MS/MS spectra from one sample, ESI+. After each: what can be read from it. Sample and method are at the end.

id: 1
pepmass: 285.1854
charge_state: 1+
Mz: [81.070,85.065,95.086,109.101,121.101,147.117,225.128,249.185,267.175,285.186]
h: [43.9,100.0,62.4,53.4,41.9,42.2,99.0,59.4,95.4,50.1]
ion: ["C6H9+","C5H9O+","C7H11+","C8H13+",null,"C11H15+","C16H17O+ loss of C3H8O",null,"C19H23O+ loss of H2O","C19H25O2+ precursor"]
The ion is C19H25O2+. Estimated probability 0.99. Elutes at 9.7 min.

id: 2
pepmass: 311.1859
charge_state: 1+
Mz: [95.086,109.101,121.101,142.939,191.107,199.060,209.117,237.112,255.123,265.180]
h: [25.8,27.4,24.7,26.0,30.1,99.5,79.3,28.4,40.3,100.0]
ion: ["C7H11+","C8H13+",null,null,"C12H15O2+","C9H11O5+","C12H17O3+","C13H17O4+ loss of C4H10O","C13H19O5+ loss of C4H8","C16H25O3+ loss of CH2O2"]
Tentative composition C17H27O5+. Estimated probability 0.83. Elutes at 9.8 min.

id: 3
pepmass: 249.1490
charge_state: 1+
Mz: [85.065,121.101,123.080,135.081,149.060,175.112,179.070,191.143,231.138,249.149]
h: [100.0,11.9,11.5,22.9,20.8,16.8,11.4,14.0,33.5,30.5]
ion: ["C5H9O+",null,null,null,"C9H9O2+","C12H15O+ loss of C3H6O2","C10H11O3+ loss of C5H10","C13H19O+ loss of C2H2O2","C15H19O2+ loss of H2O","C15H21O3+ precursor"]
The ion is C15H21O3+. Estimated probability 1.00. Elutes at 9.8 min.

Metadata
Source given for the study: environmental samples
Mass spectrometer: Q Exactive
Preparation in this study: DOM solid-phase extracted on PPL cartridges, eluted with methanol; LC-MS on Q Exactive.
Run details: material: seawater dissolved organic matter (PPL extract); setting: water depth 900 m; extract: PPL solid-phase extraction, methanol
Dataset: DOM - Patagonia Fjord
Tags: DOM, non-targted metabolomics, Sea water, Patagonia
